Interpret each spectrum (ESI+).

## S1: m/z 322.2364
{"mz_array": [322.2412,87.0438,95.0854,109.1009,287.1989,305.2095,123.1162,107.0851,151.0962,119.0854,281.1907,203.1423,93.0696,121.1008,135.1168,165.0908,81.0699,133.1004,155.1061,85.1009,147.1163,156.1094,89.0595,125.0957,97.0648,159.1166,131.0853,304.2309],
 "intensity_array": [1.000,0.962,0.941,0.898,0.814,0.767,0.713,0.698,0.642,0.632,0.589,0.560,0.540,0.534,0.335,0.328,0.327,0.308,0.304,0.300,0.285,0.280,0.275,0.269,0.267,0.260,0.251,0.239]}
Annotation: The ion is C19H32NO3+. Estimated probability 1.00. RT 10.4 min.
Annotated peaks: 81.0699 = C6H9+; 85.1009 = C6H13+; 87.0438 = C4H7O2+; 93.0696 = C7H9+; 95.0854 = C7H11+; 97.0648 = C6H9O+; 107.0851 = C8H11+; 109.1009 = C8H13+; 119.0854 = C9H11+; 123.1162 = C9H15+ (loss of C10H17NO3); 125.0957 = C8H13O+ (loss of C11H19NO2); 131.0853 = C10H11+ (loss of C9H21NO3); 135.1168 = C10H15+ (loss of C9H17NO3); 147.1163 = C11H15+ (loss of C8H17NO3); 155.1061 = C9H15O2+ (loss of C10H17NO); 159.1166 = C12H15+ (loss of C7H17NO3); 165.0908 = C10H13O2+ (loss of C9H19NO); 203.1423 = C14H19O+ (loss of C5H13NO2); 287.1989 = C19H27O2+ (loss of H2O + NH3); 305.2095 = C19H29O3+ (loss of NH3)

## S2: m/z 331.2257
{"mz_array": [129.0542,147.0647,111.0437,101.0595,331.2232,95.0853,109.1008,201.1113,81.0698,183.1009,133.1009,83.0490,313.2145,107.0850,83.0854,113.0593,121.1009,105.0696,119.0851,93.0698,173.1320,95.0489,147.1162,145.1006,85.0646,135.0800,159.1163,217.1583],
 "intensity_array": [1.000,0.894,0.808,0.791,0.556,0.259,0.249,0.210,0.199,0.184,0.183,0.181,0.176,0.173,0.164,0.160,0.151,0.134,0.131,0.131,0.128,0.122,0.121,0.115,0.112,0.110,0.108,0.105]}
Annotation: The ion is C21H31O3+. Estimated probability 0.96. RT 10.4 min.
Annotated peaks: 81.0698 = C6H9+; 83.0490 = C5H7O+; 83.0854 = C6H11+; 85.0646 = C5H9O+; 93.0698 = C7H9+; 95.0489 = C6H7O+; 95.0853 = C7H11+; 101.0595 = C5H9O2+; 105.0696 = C8H9+; 107.0850 = C8H11+; 109.1008 = C8H13+; 111.0437 = C6H7O2+; 113.0593 = C6H9O2+; 119.0851 = C9H11+; 129.0542 = C6H9O3+; 135.0800 = C9H11O+ (loss of C12H20O2); 147.1162 = C11H15+ (loss of C10H16O3); 159.1163 = C12H15+ (loss of C9H16O3); 173.1320 = C13H17+ (loss of C8H14O3); 183.1009 = C10H15O3+ (loss of C11H16); 217.1583 = C15H21O+ (loss of C6H10O2); 313.2145 = C21H29O2+ (loss of H2O); 331.2232 = C21H31O3+ (precursor)

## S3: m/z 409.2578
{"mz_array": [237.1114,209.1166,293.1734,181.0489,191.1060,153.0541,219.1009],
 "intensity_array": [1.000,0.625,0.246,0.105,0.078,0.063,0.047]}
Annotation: Ion formula probably C23H37O6+. Estimated probability 0.85. RT 10.5 min.
Annotated peaks: 153.0541 = C8H9O3+; 181.0489 = C9H9O4+; 191.1060 = C12H15O2+; 209.1166 = C12H17O3+; 219.1009 = C13H15O3+ (loss of C10H22O3); 237.1114 = C13H17O4+ (loss of C10H20O2); 293.1734 = C17H25O4+ (loss of C6H12O2)

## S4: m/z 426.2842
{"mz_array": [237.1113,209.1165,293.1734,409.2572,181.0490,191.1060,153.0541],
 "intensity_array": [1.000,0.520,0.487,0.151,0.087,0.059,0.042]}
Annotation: Ion C23H40NO6+, likely [M+NH4]+ of C23H36O6; structure open. Estimated probability 0.93. RT 10.5 min.
Annotated peaks: 153.0541 = C8H9O3+; 181.0490 = C9H9O4+; 191.1060 = C12H15O2+; 209.1165 = C12H17O3+; 237.1113 = C13H17O4+ (loss of C10H23NO2); 293.1734 = C17H25O4+ (loss of C6H15NO2); 409.2572 = C23H37O6+ (loss of NH3)

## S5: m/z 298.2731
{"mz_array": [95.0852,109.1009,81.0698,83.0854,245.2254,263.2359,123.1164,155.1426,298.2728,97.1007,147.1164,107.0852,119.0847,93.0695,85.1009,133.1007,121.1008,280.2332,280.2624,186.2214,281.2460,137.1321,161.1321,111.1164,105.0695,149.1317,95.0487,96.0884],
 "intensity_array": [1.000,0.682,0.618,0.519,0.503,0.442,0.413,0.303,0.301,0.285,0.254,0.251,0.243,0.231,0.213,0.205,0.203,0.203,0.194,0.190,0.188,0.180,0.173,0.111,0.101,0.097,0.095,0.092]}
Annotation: The ion is C18H36NO2+. Likely class: Fatty Acyls. Estimated probability 1.00. RT 10.5 min.
Annotated peaks: 81.0698 = C6H9+; 83.0854 = C6H11+; 85.1009 = C6H13+; 93.0695 = C7H9+; 95.0487 = C6H7O+; 95.0852 = C7H11+; 97.1007 = C7H13+; 105.0695 = C8H9+ (loss of C10H27NO2); 107.0852 = C8H11+ (loss of C10H25NO2); 109.1009 = C8H13+ (loss of C10H23NO2); 111.1164 = C8H15+ (loss of C10H21NO2); 119.0847 = C9H11+ (loss of C9H25NO2); 123.1164 = C9H15+ (loss of C9H21NO2); 137.1321 = C10H17+ (loss of C8H19NO2); 147.1164 = C11H15+ (loss of C7H21NO2); 149.1317 = C11H17+ (loss of C7H19NO2); 155.1426 = C10H19O+ (loss of C8H17NO); 161.1321 = C12H17+ (loss of C6H19NO2); 186.2214 = C12H28N+ (loss of C6H8O2); 245.2254 = C18H29+ (loss of 2 H2O + NH3); 263.2359 = C18H31O+ (loss of H2O + NH3); 280.2624 = C18H34NO+ (loss of H2O); 281.2460 = C18H33O2+ (loss of NH3); 298.2728 = C18H36NO2+ (precursor)

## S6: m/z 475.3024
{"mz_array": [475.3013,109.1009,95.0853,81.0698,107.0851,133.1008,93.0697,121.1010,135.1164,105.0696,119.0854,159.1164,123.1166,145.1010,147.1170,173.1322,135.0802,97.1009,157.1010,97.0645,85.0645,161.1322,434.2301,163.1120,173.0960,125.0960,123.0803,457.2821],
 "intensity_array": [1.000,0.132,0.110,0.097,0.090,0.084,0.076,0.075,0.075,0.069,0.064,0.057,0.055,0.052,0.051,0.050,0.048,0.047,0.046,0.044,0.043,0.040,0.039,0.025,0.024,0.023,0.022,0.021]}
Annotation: Ion C28H43O6+, likely [M+H]+ of C28H42O6; structure open. This ion alone may not settle the call. Estimated probability 0.77. RT 10.5 min.
Annotated peaks: 81.0698 = C6H9+; 85.0645 = C5H9O+; 93.0697 = C7H9+; 95.0853 = C7H11+; 97.0645 = C6H9O+; 97.1009 = C7H13+; 105.0696 = C8H9+; 107.0851 = C8H11+; 109.1009 = C8H13+; 119.0854 = C9H11+; 123.0803 = C8H11O+; 123.1166 = C9H15+; 125.0960 = C8H13O+; 135.0802 = C9H11O+; 135.1164 = C10H15+; 147.1170 = C11H15+; 157.1010 = C12H13+; 159.1164 = C12H15+; 161.1322 = C12H17+; 163.1120 = C11H15O+; 173.0960 = C12H13O+; 173.1322 = C13H17+; 475.3013 = C28H43O6+ (precursor)

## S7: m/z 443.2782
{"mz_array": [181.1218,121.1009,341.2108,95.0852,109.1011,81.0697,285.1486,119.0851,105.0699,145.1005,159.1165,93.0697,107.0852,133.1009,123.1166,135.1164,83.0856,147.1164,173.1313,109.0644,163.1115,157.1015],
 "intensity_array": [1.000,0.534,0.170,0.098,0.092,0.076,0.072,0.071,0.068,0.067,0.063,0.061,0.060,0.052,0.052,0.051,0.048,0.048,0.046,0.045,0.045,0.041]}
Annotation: The ion is C27H39O5+. Estimated probability 0.97. RT 10.6 min.
Annotated peaks: 81.0697 = C6H9+; 83.0856 = C6H11+; 93.0697 = C7H9+; 95.0852 = C7H11+; 105.0699 = C8H9+; 107.0852 = C8H11+; 109.0644 = C7H9O+; 109.1011 = C8H13+; 119.0851 = C9H11+; 123.1166 = C9H15+; 135.1164 = C10H15+; 147.1164 = C11H15+; 157.1015 = C12H13+; 159.1165 = C12H15+; 163.1115 = C11H15O+; 173.1313 = C13H17+; 181.1218 = C11H17O2+; 285.1486 = C18H21O3+ (loss of C9H18O2); 341.2108 = C22H29O3+ (loss of C5H10O2)

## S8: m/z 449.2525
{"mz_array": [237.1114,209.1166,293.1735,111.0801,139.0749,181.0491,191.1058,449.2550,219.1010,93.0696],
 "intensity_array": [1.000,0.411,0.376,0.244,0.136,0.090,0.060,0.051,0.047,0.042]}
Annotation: The ion is C25H37O7+. Estimated probability 0.97. RT 10.6 min.
Annotated peaks: 93.0696 = C7H9+; 111.0801 = C7H11O+; 139.0749 = C8H11O2+; 181.0491 = C9H9O4+; 191.1058 = C12H15O2+; 209.1166 = C12H17O3+; 219.1010 = C13H15O3+; 237.1114 = C13H17O4+; 293.1735 = C17H25O4+ (loss of C8H12O3); 449.2550 = C25H37O7+ (precursor)

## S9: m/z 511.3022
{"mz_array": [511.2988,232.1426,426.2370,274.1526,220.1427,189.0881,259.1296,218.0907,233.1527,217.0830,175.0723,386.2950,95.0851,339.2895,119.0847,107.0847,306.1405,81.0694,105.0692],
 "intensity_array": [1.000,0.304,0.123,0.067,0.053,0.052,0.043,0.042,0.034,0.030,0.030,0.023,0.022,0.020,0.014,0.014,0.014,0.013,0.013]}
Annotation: Ion C29H44NaO6+, likely [M+Na]+ of C29H44O6; structure open. This ion alone may not settle the call. Estimated probability 0.91. RT 10.8 min.
Annotated peaks: 81.0694 = C6H9+; 95.0851 = C7H11+; 105.0692 = C8H9+; 107.0847 = C8H11+; 119.0847 = C9H11+; 175.0723 = C9H12NaO2+; 189.0881 = C10H14NaO2+; 217.0830 = C11H14NaO3+; 218.0907 = C11H15NaO3+•; 233.1527 = C15H21O2+; 259.1296 = C14H20NaO3+; 274.1526 = C15H23NaO3+•; 339.2895 = C21H39O3+ (loss of C8H5NaO3); 426.2370 = C24H35NaO5+•; 511.2988 = C29H44NaO6+ (precursor)

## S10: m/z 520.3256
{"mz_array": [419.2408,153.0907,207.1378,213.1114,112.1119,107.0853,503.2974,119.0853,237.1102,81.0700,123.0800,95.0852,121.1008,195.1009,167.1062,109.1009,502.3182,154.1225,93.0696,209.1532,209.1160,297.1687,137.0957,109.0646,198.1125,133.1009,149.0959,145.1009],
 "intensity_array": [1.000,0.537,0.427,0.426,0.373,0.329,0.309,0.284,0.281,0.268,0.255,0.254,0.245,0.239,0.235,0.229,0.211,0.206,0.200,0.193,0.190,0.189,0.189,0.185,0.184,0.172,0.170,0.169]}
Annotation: Ion formula probably C29H46NO7+. Estimated probability 0.82. RT 11.0 min.
Annotated peaks: 81.0700 = C6H9+; 93.0696 = C7H9+; 95.0852 = C7H11+; 107.0853 = C8H11+; 109.0646 = C7H9O+; 109.1009 = C8H13+; 119.0853 = C9H11+; 123.0800 = C8H11O+; 137.0957 = C9H13O+; 149.0959 = C10H13O+; 153.0907 = C9H13O2+; 154.1225 = C9H16NO+; 167.1062 = C10H15O2+; 195.1009 = C11H15O3+; 198.1125 = C10H16NO3+; 207.1378 = C13H19O2+; 209.1160 = C12H17O3+; 209.1532 = C13H21O2+; 213.1114 = C11H17O4+; 297.1687 = C16H25O5+; 419.2408 = C24H35O6+ (loss of C5H11NO); 503.2974 = C29H43O7+ (loss of NH3)

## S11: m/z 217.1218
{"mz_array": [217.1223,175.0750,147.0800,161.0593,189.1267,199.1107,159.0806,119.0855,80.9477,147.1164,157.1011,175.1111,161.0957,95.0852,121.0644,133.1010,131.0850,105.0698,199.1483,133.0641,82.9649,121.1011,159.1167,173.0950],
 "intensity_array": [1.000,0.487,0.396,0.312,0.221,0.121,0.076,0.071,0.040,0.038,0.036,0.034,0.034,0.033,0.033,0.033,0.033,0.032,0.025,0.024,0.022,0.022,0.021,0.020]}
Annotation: The ion is C14H17O2+. Estimated probability 1.00. RT 11.0 min.
Annotated peaks: 95.0852 = C7H11+ (loss of C7H6O2); 105.0698 = C8H9+ (loss of C6H8O2); 119.0855 = C9H11+ (loss of C5H6O2); 121.0644 = C8H9O+ (loss of C6H8O); 131.0850 = C10H11+ (loss of C4H6O2); 133.0641 = C9H9O+ (loss of C5H8O); 147.0800 = C10H11O+ (loss of C4H6O); 147.1164 = C11H15+ (loss of C3H2O2); 157.1011 = C12H13+ (loss of C2H4O2); 159.0806 = C11H11O+ (loss of C3H6O); 159.1167 = C12H15+ (loss of C2H2O2); 161.0593 = C10H9O2+ (loss of C4H8); 161.0957 = C11H13O+ (loss of C3H4O); 173.0950 = C12H13O+ (loss of C2H4O); 175.0750 = C11H11O2+ (loss of C3H6); 175.1111 = C12H15O+ (loss of C2H2O); 189.1267 = C13H17O+ (loss of CO); 199.1107 = C14H15O+ (loss of H2O); 217.1223 = C14H17O2+ (precursor)

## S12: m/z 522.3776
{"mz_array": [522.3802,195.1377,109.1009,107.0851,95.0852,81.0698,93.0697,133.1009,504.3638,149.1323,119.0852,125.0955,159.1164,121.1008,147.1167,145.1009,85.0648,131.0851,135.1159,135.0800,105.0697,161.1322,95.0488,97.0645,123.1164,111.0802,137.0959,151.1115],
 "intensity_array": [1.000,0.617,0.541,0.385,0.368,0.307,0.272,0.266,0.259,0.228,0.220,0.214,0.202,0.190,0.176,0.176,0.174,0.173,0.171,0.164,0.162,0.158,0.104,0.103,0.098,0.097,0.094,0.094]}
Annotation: The ion is C30H52NO6+. Estimated probability 1.00. RT 11.0 min.
Annotated peaks: 81.0698 = C6H9+; 85.0648 = C5H9O+; 93.0697 = C7H9+; 95.0488 = C6H7O+; 95.0852 = C7H11+; 97.0645 = C6H9O+; 105.0697 = C8H9+; 107.0851 = C8H11+; 109.1009 = C8H13+; 111.0802 = C7H11O+; 119.0852 = C9H11+; 123.1164 = C9H15+; 125.0955 = C8H13O+; 131.0851 = C10H11+; 135.0800 = C9H11O+; 135.1159 = C10H15+; 137.0959 = C9H13O+; 147.1167 = C11H15+; 149.1323 = C11H17+; 151.1115 = C10H15O+; 159.1164 = C12H15+; 161.1322 = C12H17+; 195.1377 = C12H19O2+; 522.3802 = C30H52NO6+ (precursor)

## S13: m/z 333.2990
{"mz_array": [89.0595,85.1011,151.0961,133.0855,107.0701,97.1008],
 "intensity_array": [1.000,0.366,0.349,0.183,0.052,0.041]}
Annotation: The ion is C19H41O4+. Likely class: Organooxygen compounds. Estimated probability 1.00. RT 11.1 min.
Annotated peaks: 85.1011 = C6H13+; 97.1008 = C7H13+; 107.0701 = C4H11O3+; 151.0961 = C6H15O4+ (loss of C13H26)

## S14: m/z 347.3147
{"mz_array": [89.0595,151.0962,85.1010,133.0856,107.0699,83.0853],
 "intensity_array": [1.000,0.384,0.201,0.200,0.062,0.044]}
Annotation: The ion is C20H43O4+. Likely class: Organooxygen compounds. Estimated probability 1.00. RT 11.3 min.
Annotated peaks: 83.0853 = C6H11+; 85.1010 = C6H13+; 107.0699 = C4H11O3+; 151.0962 = C6H15O4+ (loss of C14H28)
